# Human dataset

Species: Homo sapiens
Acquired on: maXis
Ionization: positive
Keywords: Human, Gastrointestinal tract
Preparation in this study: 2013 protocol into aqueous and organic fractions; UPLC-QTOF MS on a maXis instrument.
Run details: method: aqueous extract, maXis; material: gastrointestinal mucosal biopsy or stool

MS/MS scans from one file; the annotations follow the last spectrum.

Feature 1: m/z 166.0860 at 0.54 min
  103.054 = 100% C8H7+ loss of CH5NO2
  120.081 = 87%
  104.057 = 11%
  121.084 = 11%
  91.054 = 5% C7H7+ benzyl/tropylium
  118.065 = 4% C8H8N+ loss of CH4O2
  102.046 = 3%
  93.069 = 3%
  119.073 = 3%
  107.049 = 3%
Feature 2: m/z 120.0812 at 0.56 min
  103.054 = 100% C8H7+ loss of NH3
  91.054 = 38% C7H7+ loss of CH3N
  102.046 = 37%
  104.055 = 25%
  120.080 = 17%
  118.065 = 12%
  92.047 = 10%
  117.081 = 9%
  93.069 = 8% C7H9+ loss of HCN
  89.042 = 7%
  116.047 = 7%
  105.075 = 6%
  117.057 = 5%
  104.973 = 4%
Feature 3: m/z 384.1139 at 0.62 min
  252.072 = 100%
  192.051 = 28%
  162.078 = 24% C7H8N5+
  234.062 = 19%
  188.056 = 17%
  206.066 = 17%
  136.062 = 13% C5H6N5+
  253.076 = 11%
  254.076 = 5%
  384.116 = 4% C14H18N5O8+ (precursor)
  120.081 = 4%
  148.061 = 4%
  147.109 = 3%
  163.078 = 3%
  235.065 = 3%
  216.055 = 3%
  47.950 = 2%
  236.153 = 2%
  250.933 = 2%
  314.874 = 2%
  240.128 = 2%
  193.054 = 2%
  272.848 = 2%
  209.067 = 2%
  131.078 = 2%
  167.080 = 2%
  207.109 = 2%
  110.072 = 2%
  170.913 = 2%
  235.827 = 2%
Feature 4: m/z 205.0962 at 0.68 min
  118.065 = 100% C8H8N+ (*c1c[nH]c2ccccc12)
  146.060 = 92% C9H8NO+ loss of C2H5NO
  144.080 = 57% C10H10N+ loss of CH3NO2
  143.073 = 47%
  117.058 = 34%
  132.081 = 31% C9H10N+ (*Cc1c[nH]c2ccccc12)
  115.054 = 28% C9H7+ loss of C2H6N2O2
  142.064 = 25% C10H8N+ loss of CH5NO2
  170.058 = 23% C11H8NO+ loss of H2O + NH3
  130.065 = 20% C9H8N+ indolylmethyl (quinolinium)
  188.069 = 19% C11H10NO2+ loss of NH3
  147.062 = 16%
  159.091 = 12% C10H11N2+ tryptophan immonium
  145.084 = 10%
  119.068 = 9%
  91.056 = 7% C7H7+ loss of C4H6N2O2
  155.060 = 6%
  160.074 = 6%
  189.071 = 5%
  131.069 = 5%
  116.059 = 4%
  90.905 = 4%
  120.079 = 4%
  128.052 = 4%
  103.052 = 4%
  118.962 = 3%
  171.063 = 3%
  145.053 = 3%
  87.002 = 3%
  141.060 = 3%
  133.086 = 3%
  141.082 = 3%
  85.885 = 3%
  161.004 = 3%
  129.049 = 3%
  93.047 = 3%
Feature 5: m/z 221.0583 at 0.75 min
  185.081 = 100% C10H9N4+ loss of HCl
  186.089 = 94%
  108.068 = 89%
  221.060 = 25% C10H10ClN4+ (precursor)
  187.094 = 24%
  107.058 = 18%
  120.079 = 15%
  159.079 = 11%
  170.068 = 9%
  169.058 = 8%
  97.965 = 7%
  136.929 = 7%
  143.063 = 6%
  158.069 = 6%
  219.042 = 5%
  106.052 = 5%
  160.085 = 5%
  176.118 = 5%
  159.974 = 5%
  82.014 = 4%
  92.053 = 4%
  146.070 = 4%
  171.077 = 4%
  149.023 = 4%
  168.054 = 4%
  142.975 = 4%
  156.004 = 4%
  167.029 = 4%
  209.010 = 4%
  105.048 = 4%
  118.051 = 4%
  111.029 = 4%
  131.929 = 4%
  108.003 = 4%
  144.921 = 4%
  142.052 = 3%
Feature 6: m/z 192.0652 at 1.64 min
  146.059 = 100% C9H8NO+ loss of CH2O2
  147.061 = 17%
  118.065 = 16% C8H8N+ loss of C2H2O3
  117.056 = 14%
  107.050 = 14% C7H7O+ loss of C3H3NO2
  135.050 = 13%
  119.050 = 12% C8H7O+ loss of C2H3NO2
  128.051 = 9% C9H6N+ loss of CH2O2 + H2O
  106.043 = 8%
  105.071 = 8% C8H9+ loss of C2HNO3
  120.055 = 8%
  133.066 = 7% C9H9O+ loss of CHNO2
  119.075 = 7%
  160.901 = 7%
  144.043 = 7% C9H6NO+ loss of CH4O2
  148.075 = 7% C9H10NO+ loss of CO2
  173.064 = 7%
  105.963 = 7%
  138.125 = 7%
  92.908 = 6%
  125.952 = 6%
  139.980 = 6%
  188.921 = 6%
  116.047 = 6%
  129.049 = 6%
  170.916 = 5%
  91.066 = 5%
  162.901 = 5%
  123.963 = 5%
  102.035 = 5% C7H4N+ loss of C3H6O3
  150.931 = 4%
  166.906 = 4%
  73.901 = 4%
  144.955 = 4%
  106.978 = 4%
  148.109 = 4%
Feature 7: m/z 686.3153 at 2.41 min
  398.238 = 100%
  686.315 = 51% C29H48N7O10S+ (precursor)
  244.165 = 38% C11H22N3O3+
  399.242 = 32%
  301.186 = 27%
  226.153 = 12%
  245.168 = 10%
  155.081 = 10% C7H11N2O2+
  129.100 = 7%
  127.087 = 6% C6H11N2O+
  540.002 = 6%
  174.059 = 6% C7H12NO2S+
  400.245 = 6%
  602.014 = 5%
  213.085 = 5%
  283.175 = 5%
  146.060 = 5% C9H8NO+
  147.112 = 4% C6H15N2O2+
  302.193 = 4%
  270.145 = 4%
  622.020 = 3%
  514.257 = 3%
  380.232 = 3%
  496.244 = 3%
  136.060 = 3%
  260.085 = 3%
  270.107 = 3%
  359.145 = 3%
  196.059 = 3%
  311.992 = 3%
  252.125 = 3%
  541.001 = 3%
  112.045 = 3%
  284.175 = 2%
  444.274 = 2%
  227.156 = 2%
Feature 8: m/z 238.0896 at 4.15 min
  134.096 = 100% C9H12N+ loss of C3H4O2S
  145.089 = 81%
  107.086 = 78% C8H11+ loss of C4H5NO2S
  158.096 = 40% C11H12N+ loss of CH4O2S
  149.042 = 37% C9H9S+ loss of C3H7NO2
  146.095 = 33% C10H12N+ loss of C2H4O2S
  192.084 = 28% C11H14NS+ loss of CH2O2
  119.085 = 26% C9H11+ loss of C3H5NO2S
  151.057 = 25% C9H11S+ loss of C3H5NO2
  238.089 = 24% C12H16NO2S+ (precursor)
  175.058 = 20% C11H11S+ loss of CH5NO2
  105.070 = 18% C8H9+ loss of C4H7NO2S
  131.072 = 16%
  130.065 = 16% C9H8N+ loss of C3H8O2S
  135.099 = 15%
  91.055 = 14% C7H7+ loss of C5H9NO2S
  144.080 = 11% C10H10N+ loss of C2H6O2S
  108.089 = 9%
  159.103 = 8%
  147.100 = 5%
  134.018 = 5%
  152.061 = 5%
  193.088 = 5%
  106.074 = 4%
  150.044 = 4%
  132.081 = 4%
  120.088 = 4%
  117.070 = 3%
  163.056 = 3%
  176.059 = 3%
  166.068 = 3%
  160.109 = 3%
  194.081 = 2%
  143.072 = 2%
  133.099 = 2%
Feature 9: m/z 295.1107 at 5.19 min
  134.096 = 100% C9H12N+ loss of C5H7NO3S
  145.087 = 99% C7H13O3+ loss of C7H6N2S
  158.096 = 85% C11H12N+ loss of C3H7NO3S
  149.041 = 69% C9H9S+ loss of C5H10N2O3
  146.095 = 57% C10H12N+ loss of C4H7NO3S
  192.087 = 55%
  119.085 = 42% C9H11+ loss of C5H8N2O3S
  159.104 = 31%
  295.110 = 29% C14H19N2O3S+ (precursor)
  107.085 = 25% C8H11+ loss of C6H8N2O3S
  135.099 = 23%
  130.065 = 21% C9H8N+ loss of C5H11NO3S
  116.016 = 20% C4H6NOS+ loss of C10H13NO2
  175.057 = 20% C11H11S+ loss of C3H8N2O3
  134.017 = 18%
  131.086 = 16% C10H11+ loss of C4H8N2O3S
  115.963 = 14%
  193.101 = 11%
  143.080 = 11% C6H11N2O2+ loss of C8H8OS
  176.058 = 11%
  144.083 = 10% C7H14NS+ loss of C7H5NO3
  150.043 = 9%
  133.103 = 8% C10H13+ loss of C4H6N2O3S
  119.957 = 8%
  117.960 = 8% C2NO3S+ loss of C12H19N
  135.973 = 8%
  149.062 = 8% C6H13O2S+ loss of C8H6N2O
  105.073 = 8% C5H13S+ loss of C9H6N2O3
  91.053 = 7% C7H7+
  189.037 = 7% C11H9OS+ loss of C3H10N2O2
  103.013 = 7% C2H3N2O3+ loss of C12H16S
  128.061 = 7%
  115.058 = 7% C6H11S+ loss of C8H8N2O3
  166.083 = 7%
  135.128 = 7%
  145.057 = 7%
Feature 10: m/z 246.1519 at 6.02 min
  142.159 = 100% C9H20N+ loss of C3H4O2S
  200.145 = 65% C11H22NS+ loss of CH2O2
  246.153 = 35% C12H24NO2S+ (precursor)
  229.124 = 26% C12H21O2S+ loss of NH3
  166.158 = 20% C11H20N+ loss of CH4O2S
  116.051 = 16% C5H10NS+ loss of C7H14O2
  143.161 = 15%
  101.042 = 15% C5H9S+ loss of C7H15NO2
  183.119 = 14% C11H19S+ loss of CH5NO2
  95.085 = 11% C7H11+ loss of C5H13NO2S
  121.101 = 11% C9H13+ loss of C3H11NO2S
  167.162 = 11%
  107.084 = 10% C8H11+ loss of C4H13NO2S
  154.159 = 9% C10H20N+ loss of C2H4O2S
  113.039 = 8%
  105.000 = 8% C3H5O2S+ loss of C9H19N
  120.008 = 8%
  163.143 = 8%
  201.148 = 7%
  149.136 = 6%
  152.143 = 6% C10H18N+ loss of C2H6O2S
  53.070 = 6%
  102.013 = 6%
  212.917 = 6%
  124.986 = 5%
  229.165 = 5%
  77.052 = 5%
  93.070 = 5% C7H9+ loss of C5H15NO2S
  180.173 = 5% C12H22N+ loss of H2O2S
  155.159 = 5%
  108.090 = 5%
  144.078 = 5%
  185.094 = 5%
  122.010 = 5%
  178.133 = 5%
  201.913 = 5%
Feature 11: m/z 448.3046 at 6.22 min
  337.249 = 100% C24H33O+ loss of C2H9NO4
  412.279 = 61%
  227.143 = 48% C16H19O+
  171.116 = 45% C13H15+
  293.227 = 41%
  227.178 = 40% C17H23+
  413.284 = 38%
  137.097 = 38% C9H13O+
  211.145 = 37%
  209.130 = 36% C16H17+
  159.116 = 35% C12H15+
  145.102 = 35% C11H13+
  214.167 = 32%
  199.148 = 30% C15H19+
  319.237 = 29%
  175.110 = 29% C12H15O+
  105.070 = 27% C8H9+
  185.132 = 27% C14H17+
  338.260 = 27%
  131.084 = 25% C10H11+
  198.136 = 25%
  228.147 = 25%
  161.129 = 24%
  249.159 = 24%
  253.194 = 23% C19H25+ loss of C7H17NO5
  213.162 = 23% C16H21+
  136.066 = 22%
  235.148 = 22% C18H19+
  163.107 = 21%
  223.146 = 21% C17H19+
  158.079 = 21% C7H12NO3+
  183.118 = 21% C14H15+
  200.154 = 21%
  157.099 = 21% C12H13+
  241.154 = 20%
  133.101 = 20% C10H13+
Feature 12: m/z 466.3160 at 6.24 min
  412.284 = 100% C26H38NO3+ loss of 3 H2O
  337.252 = 87% C24H33O+ loss of C2H11NO5
  319.242 = 44% C24H31+ loss of C2H13NO6
  227.142 = 34% C16H19O+
  209.132 = 29% C16H17+
  413.287 = 27%
  213.163 = 24% C16H21+
  199.148 = 24% C15H19+
  158.081 = 22% C7H12NO3+ (*C(C)CCC(=O)NCC(=O)O)
  338.255 = 19%
  211.148 = 17% C16H19+
  227.178 = 16% C17H23+
  159.116 = 13% C12H15+
  225.163 = 11% C17H21+
  145.101 = 10% C11H13+
  320.244 = 10%
  241.194 = 10% C18H25+
  229.158 = 9% C16H21O+
  243.173 = 9% C17H23O+
  157.101 = 9% C12H13+
  147.116 = 8% C11H15+
  293.225 = 8%
  185.132 = 8% C14H17+
  430.295 = 8%
  223.147 = 8% C17H19+
  171.117 = 7% C13H15+
  133.101 = 7% C10H13+
  295.241 = 6%
  237.163 = 6% C18H21+
  239.179 = 6% C18H23+
  183.116 = 6% C14H15+
  161.132 = 6% C12H17+
  198.112 = 6%
  173.133 = 6% C13H17+
  201.162 = 6% C15H21+
  295.205 = 6%
Feature 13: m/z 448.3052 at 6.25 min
  337.250 = 100% C24H33O+ loss of C2H9NO4
  412.284 = 90% C26H38NO3+ loss of 2 H2O
  213.161 = 88% C16H21+
  319.237 = 58%
  209.133 = 57% C16H17+
  227.142 = 51% C16H19O+
  147.114 = 46%
  145.100 = 44% C11H13+
  158.081 = 39% C7H12NO3+
  338.252 = 39%
  159.114 = 39%
  281.187 = 34%
  199.146 = 29% C15H19+
  263.183 = 28% C13H27O5+ loss of C13H15N
  135.116 = 24% C10H15+
  255.176 = 23% C18H23O+ loss of C8H19NO4
  225.164 = 23% C17H21+
  109.104 = 23%
  133.103 = 22%
  250.145 = 22% C14H20NO3+ loss of C12H22O2
  171.115 = 21% C13H15+
  157.100 = 21% C12H13+
  320.248 = 20%
  197.131 = 18% C15H17+
  119.087 = 18% C9H11+
  241.191 = 18%
  318.203 = 18% C19H28NO3+ loss of C7H14O2
  161.131 = 17% C12H17+
  175.111 = 16% C12H15O+
  185.132 = 16% C14H17+
  309.257 = 16% C23H33+ loss of C3H9NO5
  333.981 = 15%
  413.285 = 14%
  112.052 = 14%
  223.147 = 14% C17H19+
  237.166 = 14%
Feature 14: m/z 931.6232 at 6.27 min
  412.284 = 100% C26H38NO3+
  430.293 = 65% C26H40NO4+
  129.102 = 33%
  337.252 = 33% C24H33O+
  431.300 = 29% C23H43O7+
  120.082 = 24%
  466.311 = 21%
  136.075 = 19% C8H10NO+
  159.090 = 17% C10H11N2+
  413.286 = 17%
  110.072 = 16%
  448.305 = 13% C26H42NO5+
  319.241 = 13% C24H31+
  102.057 = 12%
  249.161 = 11%
  467.319 = 11%
  414.288 = 10%
  186.122 = 10%
  215.141 = 10%
  244.093 = 9%
  138.054 = 9% C7H8NO2+
  201.123 = 9% C9H17N2O3+
  262.140 = 8%
  488.295 = 8%
  200.102 = 8%
  583.267 = 8%
  237.124 = 8% C12H17N2O3+
  189.089 = 8% C12H13O2+
  338.251 = 8% C16H36NO6+
  252.106 = 8% C9H18NO7+
  449.306 = 7%
  129.068 = 7% C10H9+
  202.130 = 7%
  121.083 = 7%
  412.186 = 7%
  429.244 = 7%
Feature 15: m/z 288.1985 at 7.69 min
  184.204 = 100% C12H26N+ loss of C3H4O2S
  242.194 = 80% C14H28NS+ loss of CH2O2
  288.197 = 39% C15H30NO2S+ (precursor)
  116.053 = 28% C5H10NS+ loss of C10H20O2
  271.172 = 22% C15H27O2S+ loss of NH3
  99.027 = 20% C5H7S+ loss of C10H23NO2
  101.042 = 13% C5H9S+ loss of C10H21NO2
  204.867 = 12%
  185.209 = 12%
  244.186 = 12%
  118.069 = 11% C5H12NS+ loss of C10H18O2
  200.152 = 11%
  225.159 = 11%
  153.061 = 10%
  199.150 = 9% C12H23S+ loss of C3H7NO2
  183.105 = 9%
  157.899 = 8%
  222.863 = 8%
  95.090 = 8%
  121.033 = 8% C4H9O2S+ loss of C11H21N
  272.169 = 8% C14H26NO2S+ loss of CH4
  200.872 = 8%
  208.872 = 8%
  144.977 = 7%
  196.209 = 7%
  201.162 = 7% C15H21+ loss of H9NO2S
  131.977 = 7%
  132.004 = 7%
  187.025 = 7%
  196.142 = 7%
  282.915 = 7%
  158.074 = 7%
  182.187 = 7%
  190.874 = 7%
  238.878 = 7%
  189.862 = 7%
Feature 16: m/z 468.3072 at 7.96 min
  184.073 = 100% C5H15NO4P+
  104.107 = 34% C5H14NO+
  468.307 = 14% C22H47NO7P+ (precursor)
  124.999 = 9% C2H6O4P+
  285.241 = 6% C17H33O3+ loss of C5H14NO4P
  185.076 = 6%
  166.062 = 6% C5H13NO3P+
  450.299 = 4% C22H45NO6P+ loss of H2O
  258.109 = 3%
  391.223 = 3%
  123.115 = 2%
Feature 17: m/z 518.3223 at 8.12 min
  184.073 = 100% C5H15NO4P+
  104.107 = 24% C5H14NO+
  518.323 = 14% C26H49NO7P+ (precursor)
  185.077 = 9%
  124.999 = 8% C2H6O4P+
  166.057 = 4%
  336.263 = 4% C17H39NO3P+ loss of C9H10O4
  501.316 = 4%
  500.310 = 3%
  258.111 = 3%
  119.086 = 3%
  181.036 = 3%
  159.121 = 3%
  335.258 = 3%
  107.090 = 3%
  288.141 = 3%
  311.254 = 3%
  471.404 = 3%
  152.055 = 2%
  174.022 = 2%
  317.009 = 2%
  104.991 = 2%
  122.100 = 2%
  313.258 = 2%
  157.999 = 2%
  240.106 = 2%
  105.067 = 2%
  261.214 = 2%
  446.045 = 2%
  201.162 = 2%
  428.015 = 2%
  282.267 = 2%
  267.178 = 2%
  400.969 = 2%
  441.255 = 2%
  98.990 = 2%
Feature 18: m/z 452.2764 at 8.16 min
  311.256 = 100% C19H35O3+ loss of C2H8NO4P
  280.262 = 22% C18H34NO+ loss of C3H9O6P
  312.260 = 17%
  281.268 = 7%
  237.220 = 7% C16H29O+
  198.050 = 7%
  121.098 = 6%
  155.009 = 5% C3H8O5P+
  155.144 = 4% C10H19O+
  149.138 = 4%
  219.215 = 4%
  212.947 = 4%
  173.001 = 4% C6H6O4P+
  343.824 = 4%
  97.105 = 4%
  95.085 = 4%
  262.040 = 4%
  139.111 = 4%
  173.022 = 4%
  158.007 = 4%
  325.366 = 4%
  168.180 = 4%
  183.179 = 4%
  449.330 = 4%
  273.026 = 4%
  233.224 = 3%
  177.038 = 3%
  196.008 = 3%
  212.911 = 3%
  311.841 = 3%
  244.937 = 3%
  275.231 = 3%
  127.995 = 3%
  216.063 = 3%
  289.209 = 3%
  317.968 = 3%

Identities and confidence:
1 (166.0860): Best structure, with high confidence: Phenylalanine, NC(Cc1ccccc1)C(=O)O (C9H11NO2, [M+H]+). Likely class: Carboxylic acids and derivatives.
Ranked candidates for C9H11NO2 [M+H]+: Phenylalanine, NC(Cc1ccccc1)C(=O)O, p=92%; none of these, p=8%
2 (120.0812): Composition C8H10N+; not identified further. Estimated probability 0.92.
3 (384.1139): [M+H]+ of C14H17N5O8. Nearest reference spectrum S-N6-succinyladenosine, C(C(=O)O)C(Nc1ncnc2c1ncn2C1OC(CO)C(O)C1O)C(=O)O; the fit is partial, so an isomer is as likely.
4 (205.0962): Putatively Tryptophan (C11H12N2O2, [M+H]+): NC(Cc1c[nH]c2ccccc12)C(=O)O
5 (221.0583): Likely formula C10H9ClN4 ([M+H]+, ion C10H10ClN4+).
Ranked candidates for C10H9ClN4 [M+H]+: 4-N-(6-chloropyridazin-3-yl)benzene-1,4-diamine, Nc1ccc(Nc2ccc(Cl)nn2)cc1, p=28%; 4-N-(5-chloropyrimidin-2-yl)benzene-1,4-diamine, Nc1ccc(Nc2ncc(Cl)cn2)cc1, p=4%; Nc1ccc(Nc2nccc(Cl)n2)cc1 (in silico), p=3%; none of these, p=65%
6 (192.0652): Likely formula C10H9NO3 ([M+H]+, ion C10H10NO3+). Estimated probability 0.90.
7 (686.3153): Likely formula C29H47N7O10S ([M+H]+, ion C29H48N7O10S+). Estimated probability 0.91.
Ranked candidates for C29H47N7O10S [M+H]+: CSCCC(NC(C)=O)C(=O)NC(CC(=O)O)C(=O)N1CCCC1C(=O)NCC(=O)N1CCCC1C(=O)NC(CCCCN)C(=O)O (in silico), p=21%; none of these, p=79%
8 (238.0896): Likely formula C12H15NO2S ([M+H]+, ion C12H16NO2S+). Estimated probability 0.98.
Ranked candidates for C12H15NO2S [M+H]+: 2-(3,4-dimethylphenyl)-1,3-thiazolidine-4-carboxylic acid, Cc1ccc(C2NC(C(=O)O)CS2)cc1C, p=16%; 2-(3,5-dimethylphenyl)-1,3-thiazolidine-4-carboxylic acid, Cc1cc(C)cc(C2NC(C(=O)O)CS2)c1, p=16%; none of these, p=68%
9 (295.1107): Likely formula C14H18N2O3S ([M+H]+, ion C14H19N2O3S+).
10 (246.1519): Best ion formula, uncertain: C12H24NO2S+.
11 (448.3046): Composition C26H42NO5+; not identified further. Possibly formed in the source. Estimated probability 1.00.
12 (466.3160): Level 2: glycocholic acid | C26H43NO6 | [M+H]+ | CC(CCC(=O)NCC(=O)O)C1CCC2C3C(O)CC4CC(O)CCC4(C)C3CC(O)C12C
13 (448.3052): Composition C26H42NO5+; not identified further. Possibly formed in the source. Estimated probability 1.00.
14 (931.6232): Composition C52H87N2O12+; not identified further.
Ranked candidates for C26H43NO6 [2M+H]+: glycocholic acid, CC(CCC(=O)NCC(=O)O)C1CCC2C3C(O)CC4CC(O)CCC4(C)C3CC(O)C12C, p=30%; CC(CCC(=O)NCC(=O)O)C1CCC2C3(O)CCC4CC(O)CCC4(C)C3CC(O)C12C, p=14%; glycohyocholic acid, CC(CCC(=O)NCC(=O)O)C1CCC2C3C(O)C(O)C4CC(O)CCC4(C)C3CCC12C, p=7%; none of these, p=49%
15 (288.1985): Best ion formula, uncertain: C15H30NO2S+.
Ranked candidates for C15H29NO2S [M+H]+: 2-undecyl-1,3-thiazolidine-4-carboxylic Acid, CCCCCCCCCCCC1NC(C(=O)O)CS1, p=40%; none of these, p=60%
16 (468.3072): Level 3: LPC 14:0 | C22H46NO7P | [M+H]+.
17 (518.3223): Level 3: LPC 18:3 | C26H48NO7P | [M+H]+.
18 (452.2764): Lipid: LPE 16:1 (C21H42NO7P, [M+H]+). Double-bond position and branching are not determined.
